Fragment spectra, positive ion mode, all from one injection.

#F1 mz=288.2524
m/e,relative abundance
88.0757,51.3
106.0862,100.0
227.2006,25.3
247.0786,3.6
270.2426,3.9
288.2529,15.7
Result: Main product ions: 227.2006 C14H27O2+, 106.0862 C4H12NO2+, 88.0757 C4H10NO+. Lauryl diethanolamide, CCCCCCCCCCCC(=O)N(CCO)CCO or a close isomer (C16H33NO3, [M+H]+). Likely class: Fatty Acyls. Confidence 0.99. Retention time: 269 s.
Chance of each structure for C16H33NO3 [M+H]+: Lauryl diethanolamide, CCCCCCCCCCCC(=O)N(CCO)CCO 0.16 | not listed 0.84

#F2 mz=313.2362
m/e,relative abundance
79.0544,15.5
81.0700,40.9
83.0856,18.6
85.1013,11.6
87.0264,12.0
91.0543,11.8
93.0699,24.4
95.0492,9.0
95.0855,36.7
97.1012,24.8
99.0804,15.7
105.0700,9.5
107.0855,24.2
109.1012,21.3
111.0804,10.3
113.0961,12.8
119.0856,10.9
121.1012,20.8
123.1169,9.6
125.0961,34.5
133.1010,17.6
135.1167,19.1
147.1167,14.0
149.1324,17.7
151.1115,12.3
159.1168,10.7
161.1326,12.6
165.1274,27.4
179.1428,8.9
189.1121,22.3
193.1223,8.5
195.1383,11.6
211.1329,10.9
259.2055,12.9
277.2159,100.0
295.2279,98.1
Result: Fragments: 295.2279 C18H31O3+, 277.2159 C18H29O2+. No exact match. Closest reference: FA 18:2;O3 ([M+H-H2O]+ 311.2217), shifted by +2.0157 (+H2). 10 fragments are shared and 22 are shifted. That gives C18H33O4+. The formula is firmer than the structure. Retention time: 274 s.

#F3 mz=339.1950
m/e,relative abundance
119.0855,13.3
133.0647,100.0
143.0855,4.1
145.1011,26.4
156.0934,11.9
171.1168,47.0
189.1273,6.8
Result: Assigned ions: 171.1168 C13H15+, 133.0647 C9H9O+. Composition C22H27O3+; not identified further. Likely class: Benzene and substituted derivatives. Confidence 1.00. Retention time: 278 s.

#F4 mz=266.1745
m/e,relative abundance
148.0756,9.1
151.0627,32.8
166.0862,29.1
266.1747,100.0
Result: Likely formula C15H23NO3 ([M+H]+, ion C15H24NO3+). Likely class: Benzene and substituted derivatives. Confidence 1.00. Retention time: 300 s.
Chance of each structure for C15H23NO3 [M+H]+: 2-butoxyethyl 4-(dimethylamino)benzoate, CCCCOCCOC(=O)c1ccc(N(C)C)cc1 0.46 | 6-hydroxyhexyl 4-(dimethylamino)benzoate, CN(C)c1ccc(C(=O)OCCCCCCO)cc1 0.23 | not listed 0.31

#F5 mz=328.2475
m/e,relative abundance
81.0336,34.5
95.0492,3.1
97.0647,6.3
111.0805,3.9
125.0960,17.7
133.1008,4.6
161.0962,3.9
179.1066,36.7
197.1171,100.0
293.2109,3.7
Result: Composition C18H34NO4+; not identified further. Confidence 0.99. Retention time: 280 s.

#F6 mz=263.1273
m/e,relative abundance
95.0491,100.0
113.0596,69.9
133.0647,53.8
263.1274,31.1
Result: Assigned ions: 113.0596 C6H9O2+, 95.0491 C6H7O+. Composition C15H19O4+; not identified further. Confidence 1.00. Retention time: 281 s.

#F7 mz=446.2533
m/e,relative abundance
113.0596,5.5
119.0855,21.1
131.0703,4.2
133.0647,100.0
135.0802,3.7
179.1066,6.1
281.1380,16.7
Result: Main product ions: 281.1380 C15H21O5+, 179.1066 C11H15O2+, 133.0647 C9H9O+, 119.0855 C9H11+. Composition C25H36NO6+; not identified further. Confidence 0.99. Retention time: 296 s.

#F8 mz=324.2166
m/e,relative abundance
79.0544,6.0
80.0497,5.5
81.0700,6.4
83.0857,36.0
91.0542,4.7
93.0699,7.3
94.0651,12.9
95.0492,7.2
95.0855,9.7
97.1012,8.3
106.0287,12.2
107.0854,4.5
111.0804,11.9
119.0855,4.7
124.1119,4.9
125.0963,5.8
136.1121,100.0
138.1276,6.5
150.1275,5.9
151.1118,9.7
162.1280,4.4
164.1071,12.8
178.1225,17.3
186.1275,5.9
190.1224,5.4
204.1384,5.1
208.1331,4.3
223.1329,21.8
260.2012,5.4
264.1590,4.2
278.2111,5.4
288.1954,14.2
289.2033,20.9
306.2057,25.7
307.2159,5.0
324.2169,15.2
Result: Fragments: 136.1121 C9H14N+, 83.0857 C6H11+. Composition C18H30NO4+; not identified further. Confidence 1.00. Retention time: 261 s.

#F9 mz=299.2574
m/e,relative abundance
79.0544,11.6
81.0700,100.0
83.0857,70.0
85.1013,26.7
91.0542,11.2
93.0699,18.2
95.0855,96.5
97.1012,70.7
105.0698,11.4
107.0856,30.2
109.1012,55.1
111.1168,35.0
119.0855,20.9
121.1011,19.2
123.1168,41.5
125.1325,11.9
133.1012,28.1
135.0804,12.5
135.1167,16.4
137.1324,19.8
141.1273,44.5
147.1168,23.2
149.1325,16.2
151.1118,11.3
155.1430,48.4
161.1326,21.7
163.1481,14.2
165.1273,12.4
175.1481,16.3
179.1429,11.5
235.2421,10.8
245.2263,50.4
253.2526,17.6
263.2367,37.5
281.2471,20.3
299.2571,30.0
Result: Main product ions: 245.2263 C18H29+, 109.1012 C8H13+, 97.1012 C7H13+, 95.0855 C7H11+, 83.0857 C6H11+, 81.0700 C6H9+. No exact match. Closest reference: FA 18:2 ([M+H]+ 281.2475), shifted by +18.0106 (+H2O). (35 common, 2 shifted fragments) That gives C18H35O3+. Likely change: water added: a hydrated form, or a less dehydrated ion of the same compound. The formula is firmer than the structure. Retention time: 289 s.

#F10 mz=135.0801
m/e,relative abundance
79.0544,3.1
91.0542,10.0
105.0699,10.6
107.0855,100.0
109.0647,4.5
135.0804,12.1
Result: Composition C9H11O+; not identified further. Likely class: Benzene and substituted derivatives. Confidence 1.00. Retention time: 273 s.

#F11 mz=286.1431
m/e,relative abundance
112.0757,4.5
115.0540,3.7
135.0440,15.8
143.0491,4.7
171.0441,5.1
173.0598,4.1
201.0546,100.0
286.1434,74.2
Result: Losses: C5H11N (piperidine) to 201.0546. Putatively Piperine (C17H19NO3, [M+H]+): O=C(C=CC=Cc1ccc2c(c1)OCO2)N1CCCCC1 A positional isomer or stereoisomer could give the same spectrum. (Alkaloids and derivatives). Retention time: 257 s.

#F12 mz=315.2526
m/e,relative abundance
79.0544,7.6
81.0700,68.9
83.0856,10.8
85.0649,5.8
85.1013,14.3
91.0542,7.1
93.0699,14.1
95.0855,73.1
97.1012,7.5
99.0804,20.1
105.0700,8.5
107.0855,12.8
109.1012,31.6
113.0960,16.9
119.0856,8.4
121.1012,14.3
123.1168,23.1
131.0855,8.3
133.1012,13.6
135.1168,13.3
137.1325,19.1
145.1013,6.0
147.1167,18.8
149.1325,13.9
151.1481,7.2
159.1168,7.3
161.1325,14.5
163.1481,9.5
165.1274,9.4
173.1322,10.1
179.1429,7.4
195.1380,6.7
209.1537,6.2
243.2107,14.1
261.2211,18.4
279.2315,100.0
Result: Fragments: 279.2315 C18H31O2+, 109.1012 C8H13+, 95.0855 C7H11+, 81.0700 C6H9+. Likely formula C18H34O4 ([M+H]+, ion C18H35O4+). Confidence 0.81. Retention time: 261 s.
Chance of each structure for C18H34O4 [M+H]+: 18-hydroxy-(9,10)-epoxy-octadecanoate, O=C(O)CCCCCCCC1OC1CCCCCCCCO 0.10 | not listed 0.90

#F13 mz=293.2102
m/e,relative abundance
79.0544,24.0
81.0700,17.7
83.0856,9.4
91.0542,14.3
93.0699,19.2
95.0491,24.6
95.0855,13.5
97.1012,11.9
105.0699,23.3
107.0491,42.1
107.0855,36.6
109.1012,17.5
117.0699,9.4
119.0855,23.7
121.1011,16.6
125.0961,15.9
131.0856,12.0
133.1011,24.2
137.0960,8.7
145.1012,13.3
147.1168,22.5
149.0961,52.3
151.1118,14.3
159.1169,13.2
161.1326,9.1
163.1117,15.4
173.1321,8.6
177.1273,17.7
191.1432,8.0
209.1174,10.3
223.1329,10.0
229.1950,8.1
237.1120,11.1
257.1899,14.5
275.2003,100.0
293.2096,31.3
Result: Fragments: 275.2003 C18H27O2+, 149.0961 C10H13O+, 107.0491 C7H7O+. Composition C18H29O3+; not identified further. Confidence 1.00. Retention time: 249 s.

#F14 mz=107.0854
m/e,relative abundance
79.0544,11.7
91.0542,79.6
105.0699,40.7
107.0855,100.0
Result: Assigned ions: 91.0542 C7H7+, 79.0544 C6H7+. Composition C8H11+; not identified further. Confidence 1.00. Retention time: 268 s.
Chance of each structure for C8H12O [M+H-H2O]+: 2,5-dimethylcyclohexa-2,4-dien-1-ol, CC1=CC=C(C)C(O)C1 0.07 | 1,5-dimethylcyclohexa-2,4-dien-1-ol, CC1=CC=CC(C)(O)C1 0.06 | 1,4-dimethylcyclohexa-2,4-dien-1-ol, CC1=CCC(C)(O)C=C1 0.05 | not listed 0.82

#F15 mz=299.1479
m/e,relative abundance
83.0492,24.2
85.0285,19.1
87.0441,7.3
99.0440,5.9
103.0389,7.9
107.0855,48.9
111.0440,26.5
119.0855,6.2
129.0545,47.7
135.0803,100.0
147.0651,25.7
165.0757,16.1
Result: Fragments: 135.0803 C9H11O+, 107.0855 C8H11+. Likely formula C15H22O6 ([M+H]+, ion C15H23O6+). Confidence 0.98. Retention time: 273 s.
Chance of each structure for C15H22O6 [M+H]+: Cc1ccc(C2OCC(O)C(C(O)C(O)CO)O2)cc1C 0.11 | Cc1ccc(C2OC(CO)C(O)C(C(O)CO)O2)cc1C 0.08 | Cc1ccc(C2OCC(O)C(C(O)C(O)CO)O2)c(C)c1 0.06 | not listed 0.75

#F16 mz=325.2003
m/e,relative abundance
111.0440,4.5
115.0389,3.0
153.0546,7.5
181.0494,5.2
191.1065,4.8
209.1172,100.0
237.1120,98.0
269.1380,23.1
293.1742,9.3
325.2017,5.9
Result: Main product ions: 293.1742 C17H25O4+, 269.1380 C14H21O5+, 237.1120 C13H17O4+, 209.1172 C12H17O3+. Ion formula probably C18H29O5+. Confidence 0.84. Retention time: 293 s.

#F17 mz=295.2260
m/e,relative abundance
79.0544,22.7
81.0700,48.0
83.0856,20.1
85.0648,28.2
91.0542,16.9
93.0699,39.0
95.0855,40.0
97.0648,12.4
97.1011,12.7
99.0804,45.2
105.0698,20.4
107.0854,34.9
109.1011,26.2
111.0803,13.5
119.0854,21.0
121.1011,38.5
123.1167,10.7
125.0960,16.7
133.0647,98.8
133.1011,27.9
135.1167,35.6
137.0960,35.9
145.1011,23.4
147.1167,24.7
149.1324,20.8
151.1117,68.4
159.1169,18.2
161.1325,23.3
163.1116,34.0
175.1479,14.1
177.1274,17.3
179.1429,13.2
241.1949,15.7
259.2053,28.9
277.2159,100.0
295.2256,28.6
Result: Fragments: 277.2159 C18H29O2+, 133.0647 C9H9O+. Composition C18H31O3+; not identified further. Confidence 1.00. Retention time: 256 s.

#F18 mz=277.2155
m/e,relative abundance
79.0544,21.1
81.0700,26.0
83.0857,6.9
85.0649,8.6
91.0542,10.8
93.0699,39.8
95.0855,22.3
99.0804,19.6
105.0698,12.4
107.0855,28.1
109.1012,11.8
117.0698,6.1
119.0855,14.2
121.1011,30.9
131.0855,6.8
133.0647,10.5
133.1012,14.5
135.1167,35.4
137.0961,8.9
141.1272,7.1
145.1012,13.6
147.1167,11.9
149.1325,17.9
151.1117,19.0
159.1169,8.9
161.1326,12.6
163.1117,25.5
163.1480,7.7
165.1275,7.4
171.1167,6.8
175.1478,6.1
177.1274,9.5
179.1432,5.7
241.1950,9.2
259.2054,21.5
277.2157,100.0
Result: Main product ions: 135.1167 C10H15+, 121.1011 C9H13+, 93.0699 C7H9+. Composition C18H29O2+; not identified further. Confidence 1.00. Co-elutes with F17, which gives this ion as a fragment: possibly formed in the source. Retention time: 256 s.

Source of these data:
Organism: Homo sapiens
Mass spectrometer: Q Exactive
Clinical group: no disease reported
Method: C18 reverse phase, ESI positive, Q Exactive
Material: tooth powder
Extract: methanol-water (1:1)
Data set: phase2 1000 teeth
Keywords: Teeth, Stains
